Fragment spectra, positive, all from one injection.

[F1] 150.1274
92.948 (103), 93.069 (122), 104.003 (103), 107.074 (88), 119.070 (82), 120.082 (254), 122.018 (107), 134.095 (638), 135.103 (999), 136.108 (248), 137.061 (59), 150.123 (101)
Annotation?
The ion is C10H16N+. Likely class: Pyridines and derivatives. RT 1.0 min.
Fragment ions: m/z 93.069 C7H9+ (C3H7N lost); m/z 120.082 C8H10N+ (C2H6 lost); m/z 134.095 C9H12N+ (CH4 lost)

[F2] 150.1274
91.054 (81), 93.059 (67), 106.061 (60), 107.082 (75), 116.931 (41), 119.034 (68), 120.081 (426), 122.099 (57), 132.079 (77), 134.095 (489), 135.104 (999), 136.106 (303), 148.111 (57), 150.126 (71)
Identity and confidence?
The ion is C10H16N+. Likely class: Pyridines and derivatives. RT 1.6 min.
Fragment ions: m/z 91.054 C7H7+ (C3H9N lost); m/z 120.081 C8H10N+ (C2H6 lost); m/z 134.095 C9H12N+ (CH4 lost)

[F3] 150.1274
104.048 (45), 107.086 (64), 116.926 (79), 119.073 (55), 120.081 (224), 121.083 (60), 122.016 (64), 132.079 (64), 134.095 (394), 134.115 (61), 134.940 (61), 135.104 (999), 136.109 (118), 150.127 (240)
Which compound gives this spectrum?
The ion is C10H16N+. Likely class: Pyridines and derivatives. RT 2.7 min.
Fragment ions: m/z 107.086 C8H11+ (C2H5N lost); m/z 120.081 C8H10N+ (C2H6 lost); m/z 134.095 C9H12N+ (CH4 lost); m/z 150.127 C10H16N+ precursor

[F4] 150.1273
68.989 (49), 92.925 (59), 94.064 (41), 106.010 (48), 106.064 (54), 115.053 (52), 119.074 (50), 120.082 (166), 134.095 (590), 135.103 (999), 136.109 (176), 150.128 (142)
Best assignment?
The ion is C10H16N+. Likely class: Pyridines and derivatives. RT 3.3 min.
Fragment ions: m/z 94.064 C6H8N+ (C4H8 lost); m/z 106.064 C7H8N+ (C3H8 lost); m/z 120.082 C8H10N+ (C2H6 lost); m/z 134.095 C9H12N+ (CH4 lost); m/z 150.128 C10H16N+ precursor

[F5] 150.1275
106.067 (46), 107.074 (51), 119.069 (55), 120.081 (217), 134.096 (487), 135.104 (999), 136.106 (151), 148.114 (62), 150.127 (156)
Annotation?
The ion is C10H16N+. Likely class: Pyridines and derivatives. RT 3.8 min.
Fragment ions: m/z 106.067 C7H8N+ (C3H8 lost); m/z 120.081 C8H10N+ (C2H6 lost); m/z 134.096 C9H12N+ (CH4 lost); m/z 150.127 C10H16N+ precursor

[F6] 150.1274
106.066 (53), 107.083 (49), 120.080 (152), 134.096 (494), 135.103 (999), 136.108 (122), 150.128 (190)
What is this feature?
The ion is C10H16N+. Likely class: Pyridines and derivatives. RT 3.8 min.
Fragment ions: m/z 106.066 C7H8N+ (C3H8 lost); m/z 120.080 C8H10N+ (C2H6 lost); m/z 134.096 C9H12N+ (CH4 lost); m/z 150.128 C10H16N+ precursor

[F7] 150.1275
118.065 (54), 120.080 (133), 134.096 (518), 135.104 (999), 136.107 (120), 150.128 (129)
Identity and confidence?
The ion is C10H16N+. Likely class: Pyridines and derivatives. RT 4.3 min.
Fragment ions: m/z 120.080 C8H10N+ (C2H6 lost); m/z 134.096 C9H12N+ (CH4 lost); m/z 150.128 C10H16N+ precursor

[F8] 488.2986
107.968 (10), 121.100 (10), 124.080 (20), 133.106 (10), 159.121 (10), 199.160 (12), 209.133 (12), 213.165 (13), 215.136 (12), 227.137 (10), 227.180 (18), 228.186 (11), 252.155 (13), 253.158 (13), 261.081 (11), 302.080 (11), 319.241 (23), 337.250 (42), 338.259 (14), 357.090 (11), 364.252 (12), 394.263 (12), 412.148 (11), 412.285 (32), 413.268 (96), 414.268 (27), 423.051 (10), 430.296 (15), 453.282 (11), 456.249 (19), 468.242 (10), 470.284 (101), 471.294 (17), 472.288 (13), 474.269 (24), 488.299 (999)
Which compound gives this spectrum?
[M+Na]+ of C26H43NO6: glycocholic acid, CC(CCC(=O)NCC(=O)O)C1CCC2C3C(O)CC4CC(O)CCC4(C)C3CC(O)C12C, or an isomer much like it. Likely class: Steroids and steroid derivatives. RT 4.7 min.
Fragment ions: m/z 209.133 C16H17+; m/z 213.165 C16H21+; m/z 252.155 C12H23NNaO3+; m/z 364.252 C21H34NO4+ (C5H9NaO2 lost); m/z 394.263 C22H36NO5+ (C4H7NaO lost); m/z 414.268 C25H36NO4+ (CH7NaO2 lost); m/z 470.284 C26H41NNaO5+ (H2O lost); m/z 488.299 C26H43NNaO6+ precursor
Chance of each structure for C26H43NO6 [M+Na]+: glycocholic acid, CC(CCC(=O)NCC(=O)O)C1CCC2C3C(O)CC4CC(O)CCC4(C)C3CC(O)C12C 0.45; CC(CCC(=O)NCC(=O)O)C1CCC2C3(O)CCC4CC(O)CCC4(C)C3CC(O)C12C 0.09; CC(CCC(=O)NCC(=O)O)C1CCC2C3CC(O)C4CC(O)CCC4(C)C3CC(O)C12C 0.04; other 0.42

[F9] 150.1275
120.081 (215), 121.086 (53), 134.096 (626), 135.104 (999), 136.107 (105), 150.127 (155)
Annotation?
The ion is C10H16N+. Likely class: Pyridines and derivatives. RT 5.4 min.
Fragment ions: m/z 120.081 C8H10N+ (C2H6 lost); m/z 134.096 C9H12N+ (CH4 lost); m/z 150.127 C10H16N+ precursor

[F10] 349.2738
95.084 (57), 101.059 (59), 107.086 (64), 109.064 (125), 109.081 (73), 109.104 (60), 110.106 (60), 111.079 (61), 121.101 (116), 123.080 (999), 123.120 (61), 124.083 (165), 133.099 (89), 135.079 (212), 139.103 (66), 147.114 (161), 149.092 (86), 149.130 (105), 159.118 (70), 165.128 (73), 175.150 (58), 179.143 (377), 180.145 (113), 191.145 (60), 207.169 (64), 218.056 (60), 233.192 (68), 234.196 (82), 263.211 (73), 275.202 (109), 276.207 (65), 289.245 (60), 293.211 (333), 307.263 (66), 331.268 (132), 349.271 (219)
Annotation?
The ion is C22H37O3+. RT 7.1 min.
Fragment ions: m/z 95.084 C7H11+; m/z 101.059 C5H9O2+; m/z 107.086 C8H11+; m/z 109.064 C7H9O+; m/z 111.079 C7H11O+; m/z 121.101 C9H13+; m/z 123.080 C8H11O+; m/z 135.079 C9H11O+; m/z 159.118 C12H15+ (C10H22O3 lost); m/z 165.128 C11H17O+ (C11H20O2 lost); m/z 175.150 C13H19+ (C9H18O3 lost); m/z 179.143 C12H19O+ (C10H18O2 lost); m/z 191.145 C13H19O+ (C9H18O2 lost); m/z 233.192 C16H25O+ (C6H12O2 lost); m/z 275.202 C18H27O2+ (C4H10O lost); m/z 293.211 C18H29O3+ (C4H8 lost); m/z 307.263 C20H35O2+ (C2H2O lost); m/z 349.271 C22H37O3+ precursor
Chance of each structure for C22H36O3 [M+H]+: 12,15-Epoxy-13,14-dimethyleicosa-10,12,14-trienoic acid, CCCCCc1oc(C=CCCCCCCCCC(=O)O)c(C)c1C 0.04; CC(=O)OCCC(C)CCC1(C)C(C)CCC2(C)C(C=O)=CCCC21 0.04; CCCC=Cc1oc(CCCCCCCCCCC(=O)O)c(C)c1C 0.03; other 0.89

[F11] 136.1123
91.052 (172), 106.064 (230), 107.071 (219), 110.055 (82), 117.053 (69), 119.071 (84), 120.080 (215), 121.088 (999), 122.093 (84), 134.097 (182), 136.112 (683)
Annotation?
The ion is C9H14N+. Likely class: Pyridines and derivatives. RT 8.5 min.
Fragment ions: m/z 106.064 C7H8N+ (C2H6 lost); m/z 120.080 C8H10N+ (CH4 lost); m/z 136.112 C9H14N+ precursor

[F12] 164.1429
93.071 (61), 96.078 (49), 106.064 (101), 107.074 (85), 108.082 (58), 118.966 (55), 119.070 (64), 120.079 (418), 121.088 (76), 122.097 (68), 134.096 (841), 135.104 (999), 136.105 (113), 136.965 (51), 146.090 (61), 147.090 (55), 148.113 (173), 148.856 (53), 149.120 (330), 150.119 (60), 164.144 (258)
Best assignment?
C11H18N+; most likely C11H17N as [M+H]+. No structure assigned. Likely class: Pyridines and derivatives. RT 9.6 min.
Fragment ions: m/z 93.071 C7H9+ (C4H9N lost); m/z 106.064 C7H8N+ (C4H10 lost); m/z 108.082 C7H10N+ (C4H8 lost); m/z 122.097 C8H12N+ (C3H6 lost); m/z 134.096 C9H12N+ (C2H6 lost); m/z 148.113 C10H14N+ (CH4 lost); m/z 164.144 C11H18N+ precursor

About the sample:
Source: Acropora yongei
Mass spectrometer: maXis
Method: C18 UPLC, positive ESI, maXis Q-TOF
Extract: 70% methanol
Material: coral tissue extract
Data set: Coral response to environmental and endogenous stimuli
